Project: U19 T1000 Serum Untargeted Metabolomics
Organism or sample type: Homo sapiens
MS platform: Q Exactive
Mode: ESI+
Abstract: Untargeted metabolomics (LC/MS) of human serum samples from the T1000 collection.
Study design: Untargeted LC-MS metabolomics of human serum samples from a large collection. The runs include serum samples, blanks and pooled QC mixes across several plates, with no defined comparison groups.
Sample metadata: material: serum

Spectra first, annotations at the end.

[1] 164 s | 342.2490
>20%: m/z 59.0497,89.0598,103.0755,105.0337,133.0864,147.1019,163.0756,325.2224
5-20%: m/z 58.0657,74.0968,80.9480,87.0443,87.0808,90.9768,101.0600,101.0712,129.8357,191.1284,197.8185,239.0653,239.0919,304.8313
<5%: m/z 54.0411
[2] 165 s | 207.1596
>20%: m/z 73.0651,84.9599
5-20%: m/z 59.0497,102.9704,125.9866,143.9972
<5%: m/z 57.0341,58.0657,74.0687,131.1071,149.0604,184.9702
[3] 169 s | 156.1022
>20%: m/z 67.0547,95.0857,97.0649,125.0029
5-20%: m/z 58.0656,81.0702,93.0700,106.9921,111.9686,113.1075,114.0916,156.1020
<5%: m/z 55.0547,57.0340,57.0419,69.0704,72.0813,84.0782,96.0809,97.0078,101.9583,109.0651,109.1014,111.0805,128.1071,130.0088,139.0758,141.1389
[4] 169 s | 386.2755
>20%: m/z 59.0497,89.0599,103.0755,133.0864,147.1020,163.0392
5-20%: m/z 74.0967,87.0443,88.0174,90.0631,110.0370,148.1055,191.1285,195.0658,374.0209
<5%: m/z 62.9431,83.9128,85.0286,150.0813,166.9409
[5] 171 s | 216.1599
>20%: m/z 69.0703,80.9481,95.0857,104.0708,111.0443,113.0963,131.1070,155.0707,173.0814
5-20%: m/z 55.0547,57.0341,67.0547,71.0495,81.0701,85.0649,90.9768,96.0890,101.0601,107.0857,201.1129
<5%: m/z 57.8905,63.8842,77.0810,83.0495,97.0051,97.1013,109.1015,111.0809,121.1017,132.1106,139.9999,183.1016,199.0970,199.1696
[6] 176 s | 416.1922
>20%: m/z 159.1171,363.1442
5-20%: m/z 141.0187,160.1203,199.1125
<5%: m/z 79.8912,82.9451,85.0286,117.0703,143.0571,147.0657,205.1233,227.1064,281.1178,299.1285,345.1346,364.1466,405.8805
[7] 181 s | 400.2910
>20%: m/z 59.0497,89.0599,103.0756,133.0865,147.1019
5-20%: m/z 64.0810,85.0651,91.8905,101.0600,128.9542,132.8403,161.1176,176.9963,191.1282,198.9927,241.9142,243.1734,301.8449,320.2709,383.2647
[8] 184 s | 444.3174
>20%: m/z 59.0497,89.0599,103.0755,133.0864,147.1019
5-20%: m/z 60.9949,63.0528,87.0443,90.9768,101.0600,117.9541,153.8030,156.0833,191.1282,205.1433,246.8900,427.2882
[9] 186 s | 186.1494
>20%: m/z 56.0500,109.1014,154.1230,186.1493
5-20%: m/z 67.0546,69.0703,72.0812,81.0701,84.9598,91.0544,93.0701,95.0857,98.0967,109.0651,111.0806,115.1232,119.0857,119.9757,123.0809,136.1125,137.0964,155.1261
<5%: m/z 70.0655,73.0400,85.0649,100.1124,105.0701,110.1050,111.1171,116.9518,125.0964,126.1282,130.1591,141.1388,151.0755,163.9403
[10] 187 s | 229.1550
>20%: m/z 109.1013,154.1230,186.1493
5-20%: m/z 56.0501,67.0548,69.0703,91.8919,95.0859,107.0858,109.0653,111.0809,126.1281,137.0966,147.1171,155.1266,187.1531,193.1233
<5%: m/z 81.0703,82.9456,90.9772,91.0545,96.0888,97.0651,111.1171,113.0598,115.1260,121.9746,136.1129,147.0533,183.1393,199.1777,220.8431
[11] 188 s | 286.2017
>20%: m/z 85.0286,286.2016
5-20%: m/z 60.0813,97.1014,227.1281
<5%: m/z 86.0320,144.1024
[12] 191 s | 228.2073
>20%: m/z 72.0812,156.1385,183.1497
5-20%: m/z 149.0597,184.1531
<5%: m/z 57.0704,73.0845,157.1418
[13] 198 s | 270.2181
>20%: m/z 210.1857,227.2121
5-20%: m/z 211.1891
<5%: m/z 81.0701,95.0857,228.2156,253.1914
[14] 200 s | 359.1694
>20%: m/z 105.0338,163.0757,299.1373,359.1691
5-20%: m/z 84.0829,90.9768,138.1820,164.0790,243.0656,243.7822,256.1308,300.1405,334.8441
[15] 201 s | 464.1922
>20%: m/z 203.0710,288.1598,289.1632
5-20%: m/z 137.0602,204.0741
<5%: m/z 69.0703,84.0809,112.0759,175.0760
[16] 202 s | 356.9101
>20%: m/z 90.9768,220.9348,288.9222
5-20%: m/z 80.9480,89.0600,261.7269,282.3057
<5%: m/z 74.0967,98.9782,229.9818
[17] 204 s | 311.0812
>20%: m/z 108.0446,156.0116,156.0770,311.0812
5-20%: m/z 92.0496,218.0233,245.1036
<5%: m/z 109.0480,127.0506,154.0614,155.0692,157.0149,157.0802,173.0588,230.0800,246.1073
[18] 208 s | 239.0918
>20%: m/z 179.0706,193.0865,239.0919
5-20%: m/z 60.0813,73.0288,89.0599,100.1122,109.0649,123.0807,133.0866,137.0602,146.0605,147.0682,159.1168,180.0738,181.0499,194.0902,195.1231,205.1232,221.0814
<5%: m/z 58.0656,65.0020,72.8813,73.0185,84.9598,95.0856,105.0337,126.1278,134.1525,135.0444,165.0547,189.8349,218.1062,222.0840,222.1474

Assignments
1 (342.2490): Ion C15H36NO7+, likely [M+NH4]+ of C15H32O7; structure open. Likely class: Organooxygen compounds.
Peak assignments: m/z 59.0497 C3H7O+ | m/z 87.0443 C4H7O2+ | m/z 87.0808 C5H11O+ | m/z 89.0598 C4H9O2+ | m/z 101.0600 C5H9O2+ | m/z 103.0755 C5H11O2+ | m/z 105.0337 C7H5O+ | m/z 133.0864 C6H13O3+ | m/z 147.1019 C7H15O3+ | m/z 163.0756 C10H11O2+ | m/z 325.2224 C15H33O7+ (loss of NH3)
Possible structures for C15H32O7 [M+NH4]+ (probability): CCOCCOCCOCCOCCOCCOCCOC, p=0.11 | COCCOCCCOCCOCCOCCOCCOC (in silico), p=0.08 | OCCCOCCCOCCCOCCOCCOCCO (in silico), p=0.03 | something else, p=0.78
2 (207.1596): Ion C10H23O4+, likely [M+H]+ of C10H22O4; structure open. Likely class: Organooxygen compounds.
Peak assignments: m/z 59.0497 C3H7O+ | m/z 73.0651 C4H9O+
Possible structures for C10H22O4 [M+H]+ (probability): COCC(C)OCC(C)OCC(C)O, p=0.48 | 2-[2-(2-methoxypropoxy)propoxy]propan-1-ol, COC(C)COC(C)COC(C)CO, p=0.11 | 2-[1-(1-methoxypropan-2-yloxy)propan-2-yloxy]propan-1-ol, COCC(C)OCC(C)OC(C)CO, p=0.04 | 1-[1-(2-methoxypropoxy)propan-2-yloxy]propan-2-ol, COC(C)COCC(C)OCC(C)O, p=0.04 | something else, p=0.33
3 (156.1022): The ion is C8H14NO2+. This ion alone may not settle the call.
Peak assignments: m/z 58.0656 C3H8N+ (loss of C5H6O2) | m/z 67.0547 C5H7+ (loss of C3H7NO2) | m/z 69.0704 C5H9+ (loss of C3H5NO2) | m/z 72.0813 C4H10N+ (loss of C4H4O2) | m/z 81.0702 C6H9+ (loss of C2H5NO2) | m/z 93.0700 C7H9+ (loss of CH5NO2) | m/z 95.0857 C7H11+ (loss of CH3NO2) | m/z 96.0809 C6H10N+ (loss of C2H4O2) | m/z 97.0649 C6H9O+ (loss of C2H5NO) | m/z 109.0651 C7H9O+ (loss of CH5NO) | m/z 114.0916 C6H12NO+ (loss of C2H2O) | m/z 139.0758 C8H11O2+ (loss of NH3) | m/z 156.1020 C8H14NO2+ precursor
4 (386.2755): Ion C17H40NO8+, likely [M+NH4]+ of C17H36O8; structure open.
Peak assignments: m/z 59.0497 C3H7O+ | m/z 85.0286 C4H5O2+ | m/z 87.0443 C4H7O2+ | m/z 89.0599 C4H9O2+ | m/z 103.0755 C5H11O2+ | m/z 133.0864 C6H13O3+ | m/z 147.1020 C7H15O3+ | m/z 191.1285 C9H19O4+
5 (216.1599): The ion is C11H22NO3+.
Peak assignments: m/z 55.0547 C4H7+ | m/z 57.0341 C3H5O+ | m/z 67.0547 C5H7+ | m/z 69.0703 C5H9+ | m/z 71.0495 C4H7O+ | m/z 81.0701 C6H9+ | m/z 83.0495 C5H7O+ | m/z 85.0649 C5H9O+ | m/z 95.0857 C7H11+ | m/z 101.0601 C5H9O2+ | m/z 104.0708 C4H10NO2+ | m/z 107.0857 C8H11+ | m/z 111.0443 C6H7O2+ | m/z 111.0809 C7H11O+ | m/z 113.0963 C7H13O+ | m/z 131.1070 C7H15O2+ (loss of C4H7NO)
6 (416.1922): Ion C19H30NO9+, likely [M+NH4]+ of C19H26O9; structure open.
Peak assignments: m/z 141.0187 C6H5O4+ | m/z 159.1171 C12H15+ | m/z 199.1125 C14H15O+ | m/z 281.1178 C18H17O3+ | m/z 299.1285 C18H19O4+ | m/z 363.1442 C19H23O7+ (loss of 2 H2O + NH3)
7 (400.2910): Ion C18H42NO8+, likely [M+NH4]+ of C18H38O8; structure open. Likely class: Organooxygen compounds.
Peak assignments: m/z 59.0497 C3H7O+ | m/z 85.0651 C5H9O+ | m/z 89.0599 C4H9O2+ | m/z 101.0600 C5H9O2+ | m/z 103.0756 C5H11O2+ | m/z 133.0865 C6H13O3+ | m/z 147.1019 C7H15O3+ | m/z 161.1176 C8H17O3+ | m/z 191.1282 C9H19O4+ | m/z 383.2647 C18H39O8+ (loss of NH3)
8 (444.3174): Ion C20H46NO9+, likely [M+NH4]+ of C20H42O9; structure open. Likely class: Organooxygen compounds.
Peak assignments: m/z 59.0497 C3H7O+ | m/z 87.0443 C4H7O2+ | m/z 89.0599 C4H9O2+ | m/z 101.0600 C5H9O2+ | m/z 103.0755 C5H11O2+ | m/z 133.0864 C6H13O3+ | m/z 147.1019 C7H15O3+ | m/z 191.1282 C9H19O4+ | m/z 205.1433 C10H21O4+
9 (186.1494): Ion C10H20NO2+, likely [M+H]+ of C10H19NO2; structure open.
Peak assignments: m/z 56.0500 C3H6N+ | m/z 67.0546 C5H7+ | m/z 69.0703 C5H9+ | m/z 70.0655 C4H8N+ | m/z 72.0812 C4H10N+ | m/z 81.0701 C6H9+ | m/z 91.0544 C7H7+ (loss of C3H13NO2) | m/z 93.0701 C7H9+ (loss of C3H11NO2) | m/z 95.0857 C7H11+ (loss of C3H9NO2) | m/z 98.0967 C6H12N+ (loss of C4H8O2) | m/z 100.1124 C6H14N+ (loss of C4H6O2) | m/z 109.0651 C7H9O+ (loss of C3H11NO) | m/z 109.1014 C8H13+ (loss of C2H7NO2) | m/z 111.0806 C7H11O+ (loss of C3H9NO) | m/z 119.0857 C9H11+ (loss of CH9NO2) | m/z 123.0809 C8H11O+ (loss of C2H9NO) | m/z 125.0964 C8H13O+ (loss of C2H7NO) | m/z 136.1125 C9H14N+ (loss of CH6O2) | m/z 137.0964 C9H13O+ (loss of CH7NO) | m/z 154.1230 C9H16NO+ (loss of CH4O) | m/z 186.1493 C10H20NO2+ precursor
10 (229.1550): The ion is C11H21N2O3+.
Peak assignments: m/z 56.0501 C3H6N+ | m/z 67.0548 C5H7+ | m/z 69.0703 C5H9+ | m/z 91.0545 C7H7+ | m/z 95.0859 C7H11+ | m/z 97.0651 C6H9O+ | m/z 107.0858 C8H11+ | m/z 109.0653 C7H9O+ | m/z 109.1013 C8H13+ | m/z 111.0809 C7H11O+ | m/z 111.1171 C8H15+ | m/z 126.1281 C8H16N+ | m/z 136.1129 C9H14N+ (loss of C2H7NO3) | m/z 137.0966 C9H13O+ (loss of C2H8N2O2) | m/z 154.1230 C9H16NO+ (loss of C2H5NO2) | m/z 186.1493 C10H20NO2+ (loss of HNCO)
Possible structures for C11H20N2O3 [M+H]+ (probability): Desthiobiotin methyl ester, COC(=O)CCCCCC1NC(=O)NC1C, p=0.30 | something else, p=0.70
11 (286.2017): The ion is C15H28NO4+. Likely class: Fatty Acyls.
Peak assignments: m/z 60.0813 C3H10N+ | m/z 85.0286 C4H5O2+ | m/z 97.1014 C7H13+ | m/z 227.1281 C12H19O4+ (loss of C3H9N) | m/z 286.2016 C15H28NO4+ precursor
12 (228.2073): The ion is C12H26N3O+.
Peak assignments: m/z 57.0704 C4H9+ | m/z 72.0812 C4H10N+ | m/z 156.1385 C9H18NO+ (loss of C3H8N2) | m/z 183.1497 C10H19N2O+ (loss of C2H7N)
13 (270.2181): Ion C14H28N3O2+, likely [M+H]+ of C14H27N3O2; structure open.
Peak assignments: m/z 95.0857 C7H11+ | m/z 210.1857 C13H24NO+ (loss of CH4N2O) | m/z 227.2121 C13H27N2O+ (loss of HNCO)
14 (359.1694): No annotation.
15 (464.1922): Ion C23H30NO9+, likely [M+H]+ of C23H29NO9; structure open. Likely class: Organooxygen compounds.
Peak assignments: m/z 112.0759 C6H10NO+ | m/z 137.0602 C8H9O2+ | m/z 203.0710 C12H11O3+ | m/z 288.1598 C17H22NO3+
Possible structures for C23H29NO9 [M+H]+ (probability): COc1cc(C=CC=CC(=O)N2CCCCC2)ccc1OC1OC(C(=O)O)C(O)C(O)C1O (in silico), p=0.20 | something else, p=0.80
16 (356.9101): Unassigned.
17 (311.0812): [M+H]+ of Sulfadimethoxine (C12H14N4O4S); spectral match. COc1cc(NS(=O)(=O)c2ccc(N)cc2)nc(OC)n1 Could also be Sulfadoxine (COc1ncnc(NS(=O)(=O)c2ccc(N)cc2)c1OC). (Benzenoids / Benzene and substituted derivatives).
Peak assignments: m/z 92.0496 C6H6N+ | m/z 108.0446 C6H6NO+ | m/z 127.0506 C5H7N2O2+ | m/z 154.0614 C6H8N3O2+ | m/z 156.0116 C6H6NO2S+ | m/z 156.0770 C6H10N3O2+ | m/z 218.0233 C6H8N3O4S+ (loss of C6H7N) | m/z 245.1036 C12H13N4O2+ (loss of H2O2S) | m/z 311.0812 C12H15N4O4S+ precursor
18 (239.0918): Ion C12H15O5+, likely [M+H]+ of C12H14O5; structure open.
Peak assignments: m/z 73.0288 C3H5O2+ | m/z 89.0599 C4H9O2+ | m/z 95.0856 C7H11+ | m/z 109.0649 C7H9O+ | m/z 123.0807 C8H11O+ | m/z 135.0444 C8H7O2+ | m/z 137.0602 C8H9O2+ | m/z 179.0706 C10H11O3+ (loss of C2H4O2) | m/z 181.0499 C9H9O4+ (loss of C3H6O) | m/z 193.0865 C11H13O3+ (loss of CH2O2) | m/z 221.0814 C12H13O4+ (loss of H2O) | m/z 239.0919 C12H15O5+ precursor
Possible structures for C12H14O5 [M+H]+ (probability): 3-carboxy-4-methyl-5-propylene-2-furanpropanoic acid, CC=Cc1oc(CCC(=O)O)c(C(=O)O)c1C, p=0.19 | 3,4-dimethyl-5-carboxyethyl-2-furanacrylic acid, Cc1c(C=CC(=O)O)oc(CCC(=O)O)c1C, p=0.14 | CC1=CC(=O)C(CC(=O)O)(CC(=O)O)C(C)=C1, p=0.04 | CC1=CC=C(C)C(CC(=O)O)(CC(=O)O)C1=O, p=0.03 | something else, p=0.60
